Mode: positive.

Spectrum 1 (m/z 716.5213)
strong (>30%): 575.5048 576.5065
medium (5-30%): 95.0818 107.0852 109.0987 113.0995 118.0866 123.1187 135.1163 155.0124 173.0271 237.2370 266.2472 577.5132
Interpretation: PE 34:2, C39H74NO8P, [M+H]+; phosphatidylethanolamine by its class-specific fragments. Only the total of carbons and double bonds is known. Elutes at 754 s.
Assigned peaks: 575.5048: C37H67O4+ (C2H8NO4P lost); 266.2472: C17H32NO+; 135.1163: C10H15+; 118.0866: C5H12NO2+; 107.0852: C8H11+

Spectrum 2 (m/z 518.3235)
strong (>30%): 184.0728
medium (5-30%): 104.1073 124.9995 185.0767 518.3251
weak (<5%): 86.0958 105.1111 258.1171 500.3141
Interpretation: LPC 18:3, C26H48NO7P, [M+H]+; lysophosphatidylcholine by its class-specific fragments. Double-bond position and branching are not determined. Elutes at 480 s.
Assigned peaks: 518.3251: precursor; 184.0728: C5H15NO4P+; 124.9995: C2H6O4P+; 104.1073: C5H14NO+; 86.0958: C5H12N+

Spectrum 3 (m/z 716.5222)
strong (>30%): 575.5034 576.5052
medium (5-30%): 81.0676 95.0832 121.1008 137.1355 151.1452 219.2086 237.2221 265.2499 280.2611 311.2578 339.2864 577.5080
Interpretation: Fragments are those of a phosphatidylethanolamine. Mass fits PE 34:2, C39H74NO8P, as [M+H]+. Elutes at 671 s.
Assigned peaks: 575.5034: C37H67O4+ (C2H8NO4P lost); 311.2578: C19H35O3+; 237.2221: C16H29O+; 121.1008: C9H13+

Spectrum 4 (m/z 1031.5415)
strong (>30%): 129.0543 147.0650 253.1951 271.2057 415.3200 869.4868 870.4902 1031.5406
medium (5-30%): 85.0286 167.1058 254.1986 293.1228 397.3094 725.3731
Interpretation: Ion formula C51H83O21+; adduct and structure open. Class: Steroids and steroid derivatives. (p = 1.00). Elutes at 344 s.
Assigned peaks: 1031.5406: precursor; 869.4868: C45H73O16+ (C6H10O5 lost); 725.3731: C37H57O14+; 415.3200: C27H43O3+; 397.3094: C27H41O2+; 293.1228: C12H21O8+; 271.2057: C19H27O+; 253.1951: C19H25+; 167.1058: C10H15O2+; 147.0650: C6H11O4+; 129.0543: C6H9O3+; 85.0286: C4H5O2+

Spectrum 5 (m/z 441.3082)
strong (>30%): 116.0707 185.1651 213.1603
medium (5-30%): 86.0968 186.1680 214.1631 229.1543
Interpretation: C22H41N4O5+; most likely C22H40N4O5 as [M+H]+. No structure assigned. (p = 1.00). Elutes at 298 s.
Assigned peaks: 229.1543: C11H21N2O3+; 213.1603: C11H21N2O2+; 185.1651: C10H21N2O+; 116.0707: C5H10NO2+; 86.0968: C5H12N+

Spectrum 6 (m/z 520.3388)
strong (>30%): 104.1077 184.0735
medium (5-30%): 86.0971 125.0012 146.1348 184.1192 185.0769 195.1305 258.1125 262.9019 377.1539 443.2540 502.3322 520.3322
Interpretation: Level 3: LPC 18:2 | C26H50NO7P | [M+H]+. The chain is known only by its carbons and double bonds. Elutes at 502 s.
Assigned peaks: 443.2540: C23H40O6P+ (C3H11NO lost); 258.1125: C15H16NO3+; 184.0735: C5H15NO4P+; 104.1077: C5H14NO+; 86.0971: C5H12N+

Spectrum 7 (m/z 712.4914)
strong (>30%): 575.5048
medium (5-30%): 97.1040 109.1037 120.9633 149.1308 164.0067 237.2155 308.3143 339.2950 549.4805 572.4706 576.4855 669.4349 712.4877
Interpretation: Ion formula C39H71NO8P+; adduct and structure open. Class: Glycerophospholipids. (p = 0.93). Elutes at 675 s.
Assigned peaks: 712.4877: precursor; 575.5048: C37H67O4+ (C2H4NO4P lost)

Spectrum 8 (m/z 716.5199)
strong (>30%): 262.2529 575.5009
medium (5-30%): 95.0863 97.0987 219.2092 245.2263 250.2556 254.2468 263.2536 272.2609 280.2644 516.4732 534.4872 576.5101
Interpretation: [M+H]+ of PE 34:2, C39H74NO8P (rule-based lipid annotation). Only the total of carbons and double bonds is known. Elutes at 746 s.
Assigned peaks: 576.5101: C33H71NO4P+ (C6H4O4 lost); 575.5009: C37H67O4+ (C2H8NO4P lost); 534.4872: C34H64NO3+ (C5H11O5P lost); 280.2644: C18H34NO+; 262.2529: C18H32N+; 254.2468: C16H32NO+; 245.2263: C18H29+; 95.0863: C7H11+

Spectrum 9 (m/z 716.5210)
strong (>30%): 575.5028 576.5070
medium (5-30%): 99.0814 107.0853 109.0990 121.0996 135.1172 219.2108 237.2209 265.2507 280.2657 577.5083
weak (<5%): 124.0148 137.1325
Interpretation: phosphatidylethanolamine; PE 34:2; C39H74NO8P; [M+H]+. Sum composition; the individual chains are not resolved. Elutes at 722 s.
Assigned peaks: 575.5028: C37H67O4+ (C2H8NO4P lost); 237.2209: C16H29O+; 219.2108: C16H27+; 137.1325: C10H17+; 135.1172: C10H15+; 124.0148: C2H7NO3P+; 107.0853: C8H11+

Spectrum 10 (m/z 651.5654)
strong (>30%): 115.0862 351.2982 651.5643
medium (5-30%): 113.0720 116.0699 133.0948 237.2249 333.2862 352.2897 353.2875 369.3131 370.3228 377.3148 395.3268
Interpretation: C39H75N2O5+; most likely C39H74N2O5 as [M+H]+. No structure assigned. Class: Carboxylic acids and derivatives. (p = 0.92). Elutes at 634 s.
Candidates for C39H74N2O5 [M+H]+, with the chance of each: CCCCCCCCC=CCCCCCCCC(=O)OC(CCCCCCCCCCCCC)CC(=O)NC(CCCN)C(=O)O (in silico) 0.09; CCCCCCCCC=CCCCCCCCC(=O)OC(CCCCCCCC)CCCCCCC(=O)NC(CCCN)C(=O)O 0.07; not listed 0.84
Assigned peaks: 651.5643: precursor; 395.3268: C23H43N2O3+; 377.3148: C23H41N2O2+; 351.2982: C21H39N2O2+; 116.0699: C5H10NO2+; 115.0862: C5H11N2O+

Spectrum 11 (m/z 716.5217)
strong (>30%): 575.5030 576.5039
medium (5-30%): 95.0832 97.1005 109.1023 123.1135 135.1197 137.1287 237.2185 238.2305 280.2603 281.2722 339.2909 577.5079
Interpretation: Level 3: PE 34:2 | C39H74NO8P | [M+H]+. Elutes at 724 s.
Assigned peaks: 575.5030: C37H67O4+ (C2H8NO4P lost); 97.1005: C7H13+

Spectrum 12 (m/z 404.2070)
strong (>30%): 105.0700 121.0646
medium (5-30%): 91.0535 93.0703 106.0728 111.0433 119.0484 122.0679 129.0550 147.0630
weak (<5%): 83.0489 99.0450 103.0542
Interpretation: C22H30NO6+; most likely C22H26O6 as [M+NH4]+. No structure assigned. (p = 0.94). Elutes at 435 s.
Candidates for C22H26O6 [M+NH4]+, with the chance of each: Cc1ccc(C2OC3COC(c4ccc(C)cc4)OC3C(C(O)CO)O2)cc1 0.47; Cc1ccc(C2OCC(C(O)C(O)C3COC(c4ccc(C)cc4)O3)O2)cc1 0.09; Cc1ccccc1C1OC2COC(c3ccccc3C)OC2C(C(O)CO)O1 0.04; Cc1ccc(C2OCC(C3OC(c4ccc(C)cc4)OC3C(O)CO)O2)cc1 0.03; not listed 0.37
Assigned peaks: 129.0550: C6H9O3+; 121.0646: C8H9O+; 119.0484: C8H7O+; 111.0433: C6H7O2+; 105.0700: C8H9+; 103.0542: C8H7+; 93.0703: C7H9+; 91.0535: C7H7+

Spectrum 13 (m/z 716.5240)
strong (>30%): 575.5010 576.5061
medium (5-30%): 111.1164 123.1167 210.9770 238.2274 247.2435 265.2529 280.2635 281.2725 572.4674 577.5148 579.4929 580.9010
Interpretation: Level 3: PE 34:2 | C39H74NO8P | [M+H]+. Only the total of carbons and double bonds is known. Elutes at 665 s.
Assigned peaks: 575.5010: C37H67O4+ (C2H8NO4P lost); 572.4674: C36H62NO4+ (C3H13O4P lost); 280.2635: C18H34NO+; 265.2529: C18H33O+; 123.1167: C9H15+; 111.1164: C8H15+

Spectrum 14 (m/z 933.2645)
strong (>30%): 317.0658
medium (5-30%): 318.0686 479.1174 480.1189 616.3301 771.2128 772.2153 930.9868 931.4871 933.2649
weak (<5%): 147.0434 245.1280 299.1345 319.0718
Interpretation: [M]+ of C43H49O23. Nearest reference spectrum Petunidin-3-coumaroyl rutinoside-5-glucoside, COc1cc(-c2[o+]c3cc(O)cc(OC4OC(CO)C(O)C(O)C4O)c3cc2OC2OC(COC3OC(C)C(OC(=O)C=Cc4ccc(O)cc4)C(O)C3O)C(O)C(O)C2O)cc(O)c1O; the fit is partial, so an isomer is as likely. Compound class: Phenylpropanoids and polyketides / Flavonoids. Elutes at 304 s.
Assigned peaks: 933.2649: precursor; 771.2128: C37H39O18+ (C6H10O5 lost); 479.1174: C22H23O12+; 317.0658: C16H13O7+

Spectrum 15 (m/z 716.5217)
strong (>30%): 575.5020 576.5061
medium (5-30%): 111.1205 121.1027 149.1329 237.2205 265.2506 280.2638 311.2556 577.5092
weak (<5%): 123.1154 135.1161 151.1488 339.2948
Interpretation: Fragments are those of a phosphatidylethanolamine. Mass fits PE 34:2, C39H74NO8P, as [M+H]+. Elutes at 691 s.
Assigned peaks: 575.5020: C37H67O4+ (C2H8NO4P lost); 280.2638: C18H34NO+; 237.2205: C16H29O+; 151.1488: C11H19+; 149.1329: C11H17+; 135.1161: C10H15+

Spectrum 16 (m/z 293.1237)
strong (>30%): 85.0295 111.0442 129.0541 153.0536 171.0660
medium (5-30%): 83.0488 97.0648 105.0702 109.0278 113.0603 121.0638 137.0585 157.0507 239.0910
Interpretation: Ion formula C12H21O8+; adduct and structure open. (p = 1.00). Elutes at 338 s.
Assigned peaks: 239.0910: C12H15O5+ (3 H2O lost); 153.0536: C8H9O3+ (C4H12O5 lost); 129.0541: C6H9O3+ (C6H12O5 lost); 121.0638: C8H9O+ (C4H12O7 lost); 113.0603: C6H9O2+ (C6H12O6 lost); 111.0442: C6H7O2+ (C6H14O6 lost); 109.0278: C6H5O2+ (C6H16O6 lost); 105.0702: C8H9+ (C4H12O8 lost); 97.0648: C6H9O+ (C6H12O7 lost); 83.0488: C5H7O+

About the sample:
Organism or sample type: Solanum tuberosum
Acquired on: maXis Impact
Treatment: Steamed
Flesh color: Purple
Method: C18 reversed-phase, positive polarity, maXis Impact
Strain: Purple Majesty
Material: potato tuber
Title: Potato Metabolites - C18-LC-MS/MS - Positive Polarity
